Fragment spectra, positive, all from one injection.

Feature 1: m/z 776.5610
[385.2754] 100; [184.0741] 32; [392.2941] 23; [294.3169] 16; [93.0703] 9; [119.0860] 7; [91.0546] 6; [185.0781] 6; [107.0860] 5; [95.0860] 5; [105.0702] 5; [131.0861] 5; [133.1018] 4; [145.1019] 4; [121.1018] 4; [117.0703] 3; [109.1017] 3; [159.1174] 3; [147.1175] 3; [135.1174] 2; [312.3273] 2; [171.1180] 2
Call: The ion is C45H79NO7P+. Likely class: Glycerophospholipids. Confidence 1.00. Retention 21.6 min.
Fragment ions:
  392.2941 = C20H43NO4P+
  385.2754 = C25H37O3+
  294.3169 = C20H40N+
  184.0741 = C5H15NO4P+
  145.1019 = C11H13+
  133.1018 = C10H13+
  131.0861 = C10H11+
  119.0860 = C9H11+
  107.0860 = C8H11+
  105.0702 = C8H9+
  95.0860 = C7H11+
  93.0703 = C7H9+
  91.0546 = C7H7+

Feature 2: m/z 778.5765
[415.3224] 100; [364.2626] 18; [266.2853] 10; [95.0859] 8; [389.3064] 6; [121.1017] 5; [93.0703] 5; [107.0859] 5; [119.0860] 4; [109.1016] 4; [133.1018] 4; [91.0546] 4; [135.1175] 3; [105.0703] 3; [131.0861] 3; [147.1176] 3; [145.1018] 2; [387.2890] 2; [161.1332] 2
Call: The ion is C45H81NO7P+. Confidence 0.94. Retention 21.8 min.
Fragment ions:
  415.3224 = C27H43O3+
  389.3064 = C25H41O3+
  364.2626 = C18H39NO4P+
  266.2853 = C18H36N+
  121.1017 = C9H13+
  119.0860 = C9H11+
  109.1016 = C8H13+
  107.0859 = C8H11+
  95.0859 = C7H11+
  93.0703 = C7H9+

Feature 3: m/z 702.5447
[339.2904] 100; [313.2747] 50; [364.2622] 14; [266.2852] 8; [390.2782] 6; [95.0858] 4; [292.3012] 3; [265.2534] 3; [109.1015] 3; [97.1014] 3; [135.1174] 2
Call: The ion is C39H77NO7P+. Confidence 0.99. Retention 21.8 min.
Fragment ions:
  390.2782 = C20H41NO4P+
  364.2622 = C18H39NO4P+
  339.2904 = C21H39O3+
  313.2747 = C19H37O3+
  266.2852 = C18H36N+

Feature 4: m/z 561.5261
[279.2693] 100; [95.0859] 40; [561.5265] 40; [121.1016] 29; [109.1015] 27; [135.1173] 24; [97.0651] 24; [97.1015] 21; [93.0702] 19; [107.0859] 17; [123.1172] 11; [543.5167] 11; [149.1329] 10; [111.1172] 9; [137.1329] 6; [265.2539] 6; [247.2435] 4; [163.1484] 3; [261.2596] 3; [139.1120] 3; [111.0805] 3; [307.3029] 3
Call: Best ion formula, uncertain: C37H69O3+. Confidence 0.87. Retention 21.9 min.
Fragment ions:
  561.5265 = precursor
  543.5167 = C37H67O2+
  279.2693 = C19H35O+
  265.2539 = C18H33O+
  247.2435 = C18H31+
  149.1329 = C11H17+
  137.1329 = C10H17+
  135.1173 = C10H15+
  123.1172 = C9H15+
  121.1016 = C9H13+
  111.1172 = C8H15+
  109.1015 = C8H13+
  107.0859 = C8H11+
  97.1015 = C7H13+
  97.0651 = C6H9O+
  95.0859 = C7H11+
  93.0702 = C7H9+

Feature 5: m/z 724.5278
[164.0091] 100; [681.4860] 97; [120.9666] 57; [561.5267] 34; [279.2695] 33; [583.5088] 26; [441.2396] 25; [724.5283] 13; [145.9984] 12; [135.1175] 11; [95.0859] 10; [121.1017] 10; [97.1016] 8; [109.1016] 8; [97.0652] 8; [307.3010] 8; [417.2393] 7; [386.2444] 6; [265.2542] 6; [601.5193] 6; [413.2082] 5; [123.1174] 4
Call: Ion C39H76NNaO7P+, likely [M+Na]+ of C39H76NO7P; structure open. Confidence 0.95. Retention 22.0 min.
Fragment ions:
  724.5283 = precursor
  681.4860 = C37H71NaO7P+
  601.5193 = C37H70NaO4+
  583.5088 = C37H68NaO3+
  561.5267 = C37H69O3+
  441.2396 = C21H39NaO6P+
  417.2393 = C19H39NaO6P+
  413.2082 = C19H35NaO6P+
  386.2444 = C18H38NNaO4P+
  307.3010 = C21H39O+
  279.2695 = C19H35O+
  265.2542 = C18H33O+
  164.0091 = C2H8NNaO4P+
  145.9984 = C2H6NNaO3P+
  135.1175 = C10H15+
  121.1017 = C9H13+
  109.1016 = C8H13+
  97.1016 = C7H13+
  97.0652 = C6H9O+
  95.0859 = C7H11+

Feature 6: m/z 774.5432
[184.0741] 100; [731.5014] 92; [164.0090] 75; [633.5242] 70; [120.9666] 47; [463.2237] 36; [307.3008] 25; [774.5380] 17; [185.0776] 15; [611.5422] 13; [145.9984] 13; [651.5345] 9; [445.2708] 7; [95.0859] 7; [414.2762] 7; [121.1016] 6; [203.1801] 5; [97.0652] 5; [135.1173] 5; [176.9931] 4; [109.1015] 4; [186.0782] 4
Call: Formula only (level 4): ion C45H77NO7P+; adduct uncertain. Retention 22.0 min.
Fragment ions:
  774.5380 = precursor
  611.5422 = C41H71O3+
  307.3008 = C21H39O+
  203.1801 = C15H23+
  184.0741 = C5H15NO4P+
  135.1173 = C10H15+
  121.1016 = C9H13+
  109.1015 = C8H13+
  97.0652 = C6H9O+
  95.0859 = C7H11+

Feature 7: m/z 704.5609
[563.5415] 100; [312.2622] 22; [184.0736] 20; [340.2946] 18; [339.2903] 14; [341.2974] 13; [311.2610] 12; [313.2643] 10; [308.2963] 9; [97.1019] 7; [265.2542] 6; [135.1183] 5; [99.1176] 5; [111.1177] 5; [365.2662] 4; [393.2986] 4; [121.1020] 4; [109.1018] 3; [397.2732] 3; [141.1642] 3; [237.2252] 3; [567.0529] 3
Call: The ion is C39H79NO7P+. Likely class: Glycerophospholipids. Confidence 1.00. Retention 22.2 min.
Fragment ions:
  563.5415 = C37H71O3+
  339.2903 = C21H39O3+
  311.2610 = C22H33N+•
  308.2963 = C20H38NO+
  265.2542 = C18H33O+
  184.0736 = C5H15NO4P+
  135.1183 = C10H15+
  111.1177 = C8H15+
  99.1176 = C7H15+
  97.1019 = C7H13+

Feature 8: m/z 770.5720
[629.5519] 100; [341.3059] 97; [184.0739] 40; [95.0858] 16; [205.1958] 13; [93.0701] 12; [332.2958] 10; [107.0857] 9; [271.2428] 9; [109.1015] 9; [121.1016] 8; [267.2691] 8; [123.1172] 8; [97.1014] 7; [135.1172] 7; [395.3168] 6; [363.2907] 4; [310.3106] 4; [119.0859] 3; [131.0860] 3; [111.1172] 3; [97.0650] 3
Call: The ion is C43H81NO8P+. Confidence 1.00. Retention 22.3 min.
Fragment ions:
  629.5519 = C41H73O4+
  395.3168 = C24H43O4+
  363.2907 = C23H39O3+
  341.3059 = C21H41O3+
  332.2958 = C22H38NO+
  271.2428 = C20H31+
  267.2691 = C18H35O+
  205.1958 = C15H25+
  184.0739 = C5H15NO4P+
  135.1172 = C10H15+
  123.1172 = C9H15+
  121.1016 = C9H13+
  109.1015 = C8H13+
  107.0857 = C8H11+
  97.1014 = C7H13+
  95.0858 = C7H11+
  93.0701 = C7H9+

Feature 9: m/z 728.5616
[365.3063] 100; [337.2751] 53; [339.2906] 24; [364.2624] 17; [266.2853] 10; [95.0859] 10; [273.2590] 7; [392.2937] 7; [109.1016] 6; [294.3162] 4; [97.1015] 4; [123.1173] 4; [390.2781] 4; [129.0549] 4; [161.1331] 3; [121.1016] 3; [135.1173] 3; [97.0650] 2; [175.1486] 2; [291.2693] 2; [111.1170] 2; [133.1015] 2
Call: Ion C41H79NO7P+, likely [M+H]+ of C41H78NO7P; structure open. Confidence 1.00. Retention 22.4 min.
Fragment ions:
  392.2937 = C20H43NO4P+
  365.3063 = C23H41O3+
  364.2624 = C18H39NO4P+
  339.2906 = C21H39O3+
  337.2751 = C21H37O3+
  294.3162 = C20H40N+
  273.2590 = C20H33+
  266.2853 = C18H36N+
  109.1016 = C8H13+
  95.0859 = C7H11+

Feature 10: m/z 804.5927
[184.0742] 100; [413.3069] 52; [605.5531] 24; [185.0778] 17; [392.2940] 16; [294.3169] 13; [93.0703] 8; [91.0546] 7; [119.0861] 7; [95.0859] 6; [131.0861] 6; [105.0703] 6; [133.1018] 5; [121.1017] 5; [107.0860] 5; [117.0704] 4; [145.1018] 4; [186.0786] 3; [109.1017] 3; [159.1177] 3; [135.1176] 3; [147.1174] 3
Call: The ion is C47H83NO7P+. Confidence 0.98. Retention 22.5 min.
Fragment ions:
  605.5531 = C39H73O4+
  413.3069 = C27H41O3+
  392.2940 = C20H43NO4P+
  294.3169 = C20H40N+
  184.0742 = C5H15NO4P+
  133.1018 = C10H13+
  131.0861 = C10H11+
  121.1017 = C9H13+
  119.0861 = C9H11+
  117.0704 = C9H9+
  107.0860 = C8H11+
  105.0703 = C8H9+
  95.0859 = C7H11+
  93.0703 = C7H9+
  91.0546 = C7H7+

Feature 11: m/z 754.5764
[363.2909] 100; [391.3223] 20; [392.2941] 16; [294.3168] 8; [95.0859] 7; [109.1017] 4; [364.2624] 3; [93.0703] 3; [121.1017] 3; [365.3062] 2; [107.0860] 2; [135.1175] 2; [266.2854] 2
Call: The ion is C43H81NO7P+. Confidence 1.00. Retention 22.6 min.
Fragment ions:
  392.2941 = C20H43NO4P+
  391.3223 = C25H43O3+
  363.2909 = C23H39O3+
  294.3168 = C20H40N+
  95.0859 = C7H11+

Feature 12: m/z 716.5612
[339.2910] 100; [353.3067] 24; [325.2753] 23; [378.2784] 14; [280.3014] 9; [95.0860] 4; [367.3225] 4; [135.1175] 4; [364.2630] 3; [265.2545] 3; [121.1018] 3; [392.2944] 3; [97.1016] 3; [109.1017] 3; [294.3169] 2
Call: Ion C40H79NO7P+, likely [M+H]+ of C40H78NO7P; structure open. Likely class: Glycerophospholipids. Confidence 0.99. Retention 22.6 min.
Fragment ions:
  378.2784 = C19H41NO4P+
  353.3067 = C22H41O3+
  339.2910 = C21H39O3+
  325.2753 = C20H37O3+
  280.3014 = C19H38N+

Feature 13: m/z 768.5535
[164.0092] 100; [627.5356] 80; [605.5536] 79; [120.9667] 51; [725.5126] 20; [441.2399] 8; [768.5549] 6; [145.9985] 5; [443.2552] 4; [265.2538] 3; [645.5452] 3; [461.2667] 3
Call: [M+Na]+ of PE 36:1, C41H80NO8P. Confidence 0.97. Retention 22.6 min.
Fragment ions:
  768.5549 = precursor
  725.5126 = C39H75NaO8P+
  627.5356 = C39H72NaO4+
  605.5536 = C39H73O4+
  441.2399 = C21H39NaO6P+
  164.0092 = C2H8NNaO4P+
  145.9985 = C2H6NNaO3P+

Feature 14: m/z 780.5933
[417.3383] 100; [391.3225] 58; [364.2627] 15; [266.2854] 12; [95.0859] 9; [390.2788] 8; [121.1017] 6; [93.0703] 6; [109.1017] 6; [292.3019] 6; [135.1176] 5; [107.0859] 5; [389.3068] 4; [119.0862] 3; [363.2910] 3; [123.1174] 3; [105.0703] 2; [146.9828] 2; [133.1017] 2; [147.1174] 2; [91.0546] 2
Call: The ion is C45H83NO7P+. Confidence 0.98. Retention 22.7 min.
Fragment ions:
  417.3383 = C27H45O3+
  391.3225 = C25H43O3+
  390.2788 = C20H41NO4P+
  389.3068 = C25H41O3+
  364.2627 = C18H39NO4P+
  292.3019 = C20H38N+
  266.2854 = C18H36N+
  135.1176 = C10H15+
  121.1017 = C9H13+
  109.1017 = C8H13+
  107.0859 = C8H11+
  95.0859 = C7H11+
  93.0703 = C7H9+

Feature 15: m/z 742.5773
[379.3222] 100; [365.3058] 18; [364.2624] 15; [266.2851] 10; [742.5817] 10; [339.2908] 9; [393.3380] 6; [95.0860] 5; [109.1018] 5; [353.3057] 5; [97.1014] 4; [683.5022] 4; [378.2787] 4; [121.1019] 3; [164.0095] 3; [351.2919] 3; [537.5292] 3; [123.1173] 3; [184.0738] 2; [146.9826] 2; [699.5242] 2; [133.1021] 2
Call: Ion C42H81NO7P+, likely [M+H]+ of C42H80NO7P; structure open. Likely class: Glycerophospholipids. Confidence 0.96. Retention 22.8 min.
Fragment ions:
  742.5817 = precursor
  393.3380 = C25H45O3+
  379.3222 = C24H43O3+
  365.3058 = C23H41O3+
  364.2624 = C18H39NO4P+
  353.3057 = C22H41O3+
  339.2908 = C21H39O3+
  266.2851 = C18H36N+
  109.1018 = C8H13+
  97.1014 = C7H13+
  95.0860 = C7H11+

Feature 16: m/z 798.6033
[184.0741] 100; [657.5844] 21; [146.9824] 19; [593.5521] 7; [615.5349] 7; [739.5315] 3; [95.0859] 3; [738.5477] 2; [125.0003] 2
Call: The ion is C45H85NO8P+. Confidence 0.96. Retention 22.8 min.
Fragment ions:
  657.5844 = C43H77O4+
  593.5521 = C38H73O4+
  184.0741 = C5H15NO4P+

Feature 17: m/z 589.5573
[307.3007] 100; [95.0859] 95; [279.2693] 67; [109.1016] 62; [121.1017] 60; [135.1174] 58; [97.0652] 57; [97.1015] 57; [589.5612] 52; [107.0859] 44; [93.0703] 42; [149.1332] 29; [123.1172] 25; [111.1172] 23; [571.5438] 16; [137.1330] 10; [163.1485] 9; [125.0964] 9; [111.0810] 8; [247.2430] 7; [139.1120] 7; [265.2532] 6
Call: The ion is C39H73O3+. Confidence 0.99. Retention 23.1 min.
Fragment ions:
  589.5612 = precursor
  307.3007 = C21H39O+
  279.2693 = C19H35O+
  265.2532 = C18H33O+
  247.2430 = C18H31+
  163.1485 = C12H19+
  149.1332 = C11H17+
  139.1120 = C9H15O+
  137.1330 = C10H17+
  135.1174 = C10H15+
  125.0964 = C8H13O+
  123.1172 = C9H15+
  121.1017 = C9H13+
  111.1172 = C8H15+
  111.0810 = C7H11O+
  109.1016 = C8H13+
  107.0859 = C8H11+
  97.1015 = C7H13+
  97.0652 = C6H9O+
  95.0859 = C7H11+
  93.0703 = C7H9+

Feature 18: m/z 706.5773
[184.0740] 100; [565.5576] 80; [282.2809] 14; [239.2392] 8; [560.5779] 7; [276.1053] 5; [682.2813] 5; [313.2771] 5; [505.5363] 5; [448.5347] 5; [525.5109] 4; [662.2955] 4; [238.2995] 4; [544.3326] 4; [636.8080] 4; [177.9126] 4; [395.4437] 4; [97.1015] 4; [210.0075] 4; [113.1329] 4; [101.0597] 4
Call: The ion is C39H81NO7P+. Likely class: Glycerophospholipids. Confidence 0.99. Retention 23.3 min.
Fragment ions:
  565.5576 = C37H73O3+
  560.5779 = C38H74NO+
  505.5363 = C35H69O+
  282.2809 = C18H36NO+
  184.0740 = C5H15NO4P+
  113.1329 = C8H17+
  97.1015 = C7H13+

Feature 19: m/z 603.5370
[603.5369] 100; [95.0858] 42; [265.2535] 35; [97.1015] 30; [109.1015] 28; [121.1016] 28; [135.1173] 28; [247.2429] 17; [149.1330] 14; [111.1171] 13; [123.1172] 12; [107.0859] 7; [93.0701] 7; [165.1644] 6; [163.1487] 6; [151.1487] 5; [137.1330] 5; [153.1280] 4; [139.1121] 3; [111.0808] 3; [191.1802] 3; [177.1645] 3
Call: Ion C39H71O4+, likely [M+H-H2O]+ of C39H72O5; structure open. Likely class: Glycerolipids. Confidence 0.96. Retention 23.5 min.
Fragment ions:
  603.5369 = precursor
  265.2535 = C18H33O+
  247.2429 = C18H31+
  191.1802 = C14H23+
  177.1645 = C13H21+
  165.1644 = C12H21+
  163.1487 = C12H19+
  153.1280 = C10H17O+
  151.1487 = C11H19+
  149.1330 = C11H17+
  139.1121 = C9H15O+
  137.1330 = C10H17+
  135.1173 = C10H15+
  123.1172 = C9H15+
  121.1016 = C9H13+
  111.1171 = C8H15+
  111.0808 = C7H11O+
  109.1015 = C8H13+
  107.0859 = C8H11+
  97.1015 = C7H13+
  95.0858 = C7H11+
  93.0701 = C7H9+

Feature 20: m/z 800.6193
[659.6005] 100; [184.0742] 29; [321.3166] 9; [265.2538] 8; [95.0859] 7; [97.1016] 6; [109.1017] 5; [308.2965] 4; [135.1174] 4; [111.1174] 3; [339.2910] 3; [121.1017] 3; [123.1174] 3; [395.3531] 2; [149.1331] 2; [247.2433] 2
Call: The ion is C45H87NO8P+. Likely class: Glycerophospholipids. Confidence 1.00. Retention 23.5 min.
Fragment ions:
  659.6005 = C43H79O4+
  321.3166 = C22H41O+
  308.2965 = C20H38NO+
  265.2538 = C18H33O+
  184.0742 = C5H15NO4P+
  109.1017 = C8H13+
  97.1016 = C7H13+
  95.0859 = C7H11+

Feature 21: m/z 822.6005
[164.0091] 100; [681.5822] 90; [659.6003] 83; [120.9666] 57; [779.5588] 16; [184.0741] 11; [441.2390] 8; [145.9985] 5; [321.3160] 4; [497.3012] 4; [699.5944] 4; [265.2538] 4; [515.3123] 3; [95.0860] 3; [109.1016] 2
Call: The ion is C45H86NNaO8P+. Confidence 0.92. Retention 23.6 min.
Fragment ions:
  779.5588 = C43H81NaO8P+
  659.6003 = C43H79O4+
  441.2390 = C21H39NaO6P+
  321.3160 = C22H41O+
  164.0091 = C2H8NNaO4P+
  145.9985 = C2H6NNaO3P+

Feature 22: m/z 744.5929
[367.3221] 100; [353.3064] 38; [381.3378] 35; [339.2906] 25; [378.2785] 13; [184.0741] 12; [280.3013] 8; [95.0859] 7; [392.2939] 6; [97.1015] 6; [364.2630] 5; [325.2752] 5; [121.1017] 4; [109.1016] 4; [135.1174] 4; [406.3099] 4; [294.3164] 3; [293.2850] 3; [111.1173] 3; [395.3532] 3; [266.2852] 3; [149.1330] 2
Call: Ion C42H83NO7P+, likely [M+H]+ of C42H82NO7P; structure open. Confidence 1.00. Retention 23.6 min.
Fragment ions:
  392.2939 = C20H43NO4P+
  381.3378 = C24H45O3+
  378.2785 = C19H41NO4P+
  367.3221 = C23H43O3+
  364.2630 = C18H39NO4P+
  353.3064 = C22H41O3+
  339.2906 = C21H39O3+
  325.2752 = C20H37O3+
  280.3013 = C19H38N+
  184.0741 = C5H15NO4P+
  135.1174 = C10H15+
  121.1017 = C9H13+
  109.1016 = C8H13+
  97.1015 = C7H13+
  95.0859 = C7H11+

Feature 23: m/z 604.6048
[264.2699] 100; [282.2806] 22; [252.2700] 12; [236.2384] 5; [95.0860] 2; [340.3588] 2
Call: Fragments are those of a ceramide. Mass fits Cer 18:1;O2/22:0, C40H79NO3, as [M+H-H2O]+. Double-bond positions are not determined. Retention 23.7 min.
Fragment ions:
  282.2806 = C18H36NO+
  264.2699 = C18H34N+
  252.2700 = C17H34N+
  236.2384 = C16H30N+

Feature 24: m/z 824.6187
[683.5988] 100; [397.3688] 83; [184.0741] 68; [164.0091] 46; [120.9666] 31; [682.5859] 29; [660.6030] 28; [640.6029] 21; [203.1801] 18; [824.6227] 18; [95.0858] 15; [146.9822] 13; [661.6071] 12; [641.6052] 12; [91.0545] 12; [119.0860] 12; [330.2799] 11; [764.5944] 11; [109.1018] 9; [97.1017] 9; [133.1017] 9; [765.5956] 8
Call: The ion is C47H87NO8P+. Confidence 1.00. Retention 23.7 min.
Fragment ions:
  824.6227 = precursor
  683.5988 = C45H79O4+
  397.3688 = C25H49O3+
  330.2799 = C22H36NO+
  203.1801 = C15H23+
  184.0741 = C5H15NO4P+
  133.1017 = C10H13+
  119.0860 = C9H11+
  109.1018 = C8H13+
  97.1017 = C7H13+
  95.0858 = C7H11+
  91.0545 = C7H7+

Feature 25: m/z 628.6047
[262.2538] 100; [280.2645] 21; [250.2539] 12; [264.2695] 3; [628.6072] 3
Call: The ion is C42H78NO2+. Confidence 1.00. Retention 23.8 min.
Fragment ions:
  628.6072 = precursor
  280.2645 = C18H34NO+
  262.2538 = C18H32N+
  250.2539 = C17H32N+

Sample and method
Sample origin: Homo sapiens
Instrument: LTQ Orbitrap Velos
Preparation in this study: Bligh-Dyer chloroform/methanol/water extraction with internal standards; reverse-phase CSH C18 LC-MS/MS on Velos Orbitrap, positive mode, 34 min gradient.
Strain: HEK293T
Treatment: viral protein NSP12 plasmid
Material: cells
Time: 48 h
Study: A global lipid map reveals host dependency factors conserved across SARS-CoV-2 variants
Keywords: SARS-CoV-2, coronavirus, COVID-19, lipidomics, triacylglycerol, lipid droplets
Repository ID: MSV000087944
